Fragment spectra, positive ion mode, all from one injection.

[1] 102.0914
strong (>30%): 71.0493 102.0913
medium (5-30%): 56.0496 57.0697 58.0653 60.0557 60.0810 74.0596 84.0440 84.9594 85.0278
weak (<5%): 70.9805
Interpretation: Composition C5H12NO+; not identified further. (p = 1.00). Retention time: 791 s.
Annotated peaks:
m/z 56.0496 C3H6N+ loss of C2H6O
m/z 57.0697 C4H9+ loss of CH3NO
m/z 58.0653 C3H8N+ loss of C2H4O
m/z 60.0810 C3H10N+ loss of C2H2O
m/z 71.0493 C4H7O+ loss of CH5N
m/z 74.0596 C3H8NO+ loss of C2H4
m/z 102.0913 precursor

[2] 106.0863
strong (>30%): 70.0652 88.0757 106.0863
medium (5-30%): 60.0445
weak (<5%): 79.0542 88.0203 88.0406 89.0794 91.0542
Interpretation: Composition C4H12NO2+; not identified further. Likely class: Organonitrogen compounds. (p = 1.00). Retention time: 794 s.
Annotated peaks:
m/z 60.0445 C2H6NO+ loss of C2H6O
m/z 70.0652 C4H8N+ loss of 2 H2O
m/z 88.0757 C4H10NO+ loss of H2O
m/z 106.0863 precursor

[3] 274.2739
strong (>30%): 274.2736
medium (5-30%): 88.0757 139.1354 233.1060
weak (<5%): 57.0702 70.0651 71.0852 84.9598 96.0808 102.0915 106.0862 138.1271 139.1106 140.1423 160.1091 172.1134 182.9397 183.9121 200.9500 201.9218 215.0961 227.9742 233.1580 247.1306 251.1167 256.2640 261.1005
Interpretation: Composition C16H36NO2+; not identified further. (p = 0.92). Retention time: 794 s.
Annotated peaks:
m/z 57.0702 C4H9+
m/z 71.0852 C5H11+
m/z 256.2640 C16H34NO+ loss of H2O
m/z 274.2736 precursor

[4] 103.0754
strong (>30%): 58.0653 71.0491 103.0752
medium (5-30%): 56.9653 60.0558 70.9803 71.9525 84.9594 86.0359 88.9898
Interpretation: Ion C5H11O2+, likely [M+H]+ of C5H10O2; structure open. (p = 0.94). Retention time: 798 s.
Annotated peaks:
m/z 71.0491 C4H7O+ loss of CH4O
m/z 103.0752 precursor
Ranked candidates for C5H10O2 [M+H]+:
Methyl isobutyrate, COC(=O)C(C)C 44%
Methyl butyrate, CCCC(=O)OC 9%
not listed 47%

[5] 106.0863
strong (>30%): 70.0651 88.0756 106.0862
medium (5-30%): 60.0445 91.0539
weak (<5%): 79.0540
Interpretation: C4H11NO2, seen as [M+H]+; assigned to Diethanolamine, OCCNCCO. Likely class: Organonitrogen compounds. (p = 0.92). Retention time: 799 s.
Annotated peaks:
m/z 60.0445 C2H6NO+ loss of C2H6O
m/z 70.0651 C4H8N+ loss of 2 H2O
m/z 88.0756 C4H10NO+ loss of H2O
m/z 106.0862 precursor
Ranked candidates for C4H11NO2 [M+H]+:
Diethanolamine, OCCNCCO 92%
not listed 8%

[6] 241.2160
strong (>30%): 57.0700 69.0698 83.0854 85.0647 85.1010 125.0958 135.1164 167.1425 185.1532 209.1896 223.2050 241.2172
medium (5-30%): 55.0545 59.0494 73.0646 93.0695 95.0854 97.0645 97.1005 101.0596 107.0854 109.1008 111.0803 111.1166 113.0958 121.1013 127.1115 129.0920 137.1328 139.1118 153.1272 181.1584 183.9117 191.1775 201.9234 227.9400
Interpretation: Ion C15H29O2+, likely [M+H]+ of C15H28O2; structure open. (p = 0.91). Retention time: 801 s.
Annotated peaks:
m/z 55.0545 C4H7+
m/z 57.0700 C4H9+
m/z 59.0494 C3H7O+
m/z 69.0698 C5H9+
m/z 73.0646 C4H9O+
m/z 83.0854 C6H11+
m/z 85.0647 C5H9O+
m/z 85.1010 C6H13+
m/z 93.0695 C7H9+
m/z 95.0854 C7H11+
m/z 97.0645 C6H9O+
m/z 97.1005 C7H13+
m/z 101.0596 C5H9O2+
m/z 107.0854 C8H11+
m/z 109.1008 C8H13+
m/z 111.0803 C7H11O+
m/z 111.1166 C8H15+
m/z 113.0958 C7H13O+
m/z 121.1013 C9H13+
m/z 125.0958 C8H13O+
m/z 127.1115 C8H15O+
m/z 137.1328 C10H17+
m/z 139.1118 C9H15O+
m/z 153.1272 C10H17O+ loss of C5H12O
m/z 167.1425 C11H19O+ loss of C4H10O
m/z 181.1584 C12H21O+ loss of C3H8O
m/z 185.1532 C11H21O2+ loss of C4H8
m/z 209.1896 C14H25O+ loss of CH4O
m/z 223.2050 C15H27O+ loss of H2O
m/z 241.2172 precursor

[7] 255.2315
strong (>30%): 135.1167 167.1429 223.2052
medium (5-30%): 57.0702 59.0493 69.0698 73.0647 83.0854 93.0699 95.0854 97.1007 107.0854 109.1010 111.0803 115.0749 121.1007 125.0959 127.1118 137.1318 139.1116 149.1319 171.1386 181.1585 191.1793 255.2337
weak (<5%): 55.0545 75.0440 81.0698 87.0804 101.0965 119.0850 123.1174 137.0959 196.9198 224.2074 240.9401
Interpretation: Composition C16H31O2+; not identified further. (p = 1.00). Retention time: 801 s.
Annotated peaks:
m/z 57.0702 C4H9+
m/z 59.0493 C3H7O+
m/z 69.0698 C5H9+
m/z 73.0647 C4H9O+
m/z 81.0698 C6H9+
m/z 83.0854 C6H11+
m/z 93.0699 C7H9+
m/z 95.0854 C7H11+
m/z 97.1007 C7H13+
m/z 107.0854 C8H11+
m/z 109.1010 C8H13+
m/z 111.0803 C7H11O+
m/z 115.0749 C6H11O2+
m/z 121.1007 C9H13+
m/z 125.0959 C8H13O+
m/z 127.1118 C8H15O+
m/z 135.1167 C10H15+
m/z 137.0959 C9H13O+
m/z 137.1318 C10H17+
m/z 139.1116 C9H15O+
m/z 167.1429 C11H19O+ loss of C5H12O
m/z 171.1386 C10H19O2+ loss of C6H12
m/z 181.1585 C12H21O+ loss of C4H10O
m/z 191.1793 C14H23+ loss of C2H8O2
m/z 223.2052 C15H27O+ loss of CH4O
m/z 255.2337 precursor

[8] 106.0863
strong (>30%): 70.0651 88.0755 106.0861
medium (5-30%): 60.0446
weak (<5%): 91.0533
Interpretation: C4H11NO2, seen as [M+H]+; assigned to Diethanolamine, OCCNCCO. Likely class: Organonitrogen compounds. (p = 0.92). Retention time: 804 s.
Annotated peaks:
m/z 60.0446 C2H6NO+ loss of C2H6O
m/z 70.0651 C4H8N+ loss of 2 H2O
m/z 88.0755 C4H10NO+ loss of H2O
m/z 106.0861 precursor
Ranked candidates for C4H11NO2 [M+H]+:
Diethanolamine, OCCNCCO 92%
not listed 8%

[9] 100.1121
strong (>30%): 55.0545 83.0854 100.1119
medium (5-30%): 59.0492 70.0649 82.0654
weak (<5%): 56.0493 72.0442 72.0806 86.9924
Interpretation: Composition C6H14N+; not identified further. Likely class: Organonitrogen compounds. (p = 1.00). Retention time: 806 s.
Annotated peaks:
m/z 55.0545 C4H7+ loss of C2H7N
m/z 56.0493 C3H6N+ loss of C3H8
m/z 70.0649 C4H8N+ loss of C2H6
m/z 72.0806 C4H10N+ loss of C2H4
m/z 83.0854 C6H11+ loss of NH3
m/z 100.1119 precursor

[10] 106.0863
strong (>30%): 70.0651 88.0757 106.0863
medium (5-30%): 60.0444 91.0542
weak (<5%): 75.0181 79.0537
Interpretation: Composition C4H12NO2+; not identified further. Likely class: Organonitrogen compounds. May be an in-source fragment. (p = 1.00). Retention time: 808 s.
Annotated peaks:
m/z 60.0444 C2H6NO+ loss of C2H6O
m/z 70.0651 C4H8N+ loss of 2 H2O
m/z 88.0757 C4H10NO+ loss of H2O
m/z 106.0863 precursor

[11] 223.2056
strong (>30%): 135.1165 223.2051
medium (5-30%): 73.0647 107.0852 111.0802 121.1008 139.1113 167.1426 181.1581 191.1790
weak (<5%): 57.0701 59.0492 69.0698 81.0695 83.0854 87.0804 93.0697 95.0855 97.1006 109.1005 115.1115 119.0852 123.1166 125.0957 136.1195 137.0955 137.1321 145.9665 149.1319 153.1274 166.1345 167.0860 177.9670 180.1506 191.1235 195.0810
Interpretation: Composition C15H27O+; not identified further. (p = 1.00). Retention time: 808 s.
Annotated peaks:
m/z 57.0701 C4H9+
m/z 59.0492 C3H7O+
m/z 69.0698 C5H9+
m/z 73.0647 C4H9O+
m/z 83.0854 C6H11+
m/z 93.0697 C7H9+
m/z 95.0855 C7H11+
m/z 107.0852 C8H11+
m/z 109.1005 C8H13+
m/z 111.0802 C7H11O+
m/z 115.1115 C7H15O+
m/z 121.1008 C9H13+
m/z 125.0957 C8H13O+ loss of C7H14
m/z 135.1165 C10H15+ loss of C5H12O
m/z 137.0955 C9H13O+ loss of C6H14
m/z 137.1321 C10H17+ loss of C5H10O
m/z 139.1113 C9H15O+ loss of C6H12
m/z 149.1319 C11H17+ loss of C4H10O
m/z 167.1426 C11H19O+ loss of C4H8
m/z 181.1581 C12H21O+ loss of C3H6
m/z 191.1790 C14H23+ loss of CH4O
m/z 223.2051 precursor

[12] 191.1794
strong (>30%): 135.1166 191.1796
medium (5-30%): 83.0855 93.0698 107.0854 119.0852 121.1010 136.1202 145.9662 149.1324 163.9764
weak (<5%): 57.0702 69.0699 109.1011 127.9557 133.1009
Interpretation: Composition C14H23+; not identified further. (p = 1.00). Retention time: 808 s.
Annotated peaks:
m/z 83.0855 C6H11+
m/z 93.0698 C7H9+ loss of C7H14
m/z 107.0854 C8H11+ loss of C6H12
m/z 119.0852 C9H11+ loss of C5H12
m/z 121.1010 C9H13+ loss of C5H10
m/z 135.1166 C10H15+ loss of C4H8
m/z 149.1324 C11H17+ loss of C3H6
m/z 191.1796 precursor
Ranked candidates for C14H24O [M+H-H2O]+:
CC(C)=CC1(O)C2(C)CCC(C2)C1(C)C 4%
2-methyl-4-(2,6,6-trimethylcyclohexen-1-yl)but-3-en-2-ol, CC1=C(C=CC(C)(C)O)C(C)(C)CCC1 4%
1,2,3,3,5,6-hexamethylbicyclo[2.2.2]oct-5-en-2-ol, CC1=C(C)C2(C)CCC1C(C)(C)C2(C)O 3%
not listed 89%

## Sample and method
Source: Mus musculus
Acquired on: Q Exactive HF
Material: pancreatic islets
Project: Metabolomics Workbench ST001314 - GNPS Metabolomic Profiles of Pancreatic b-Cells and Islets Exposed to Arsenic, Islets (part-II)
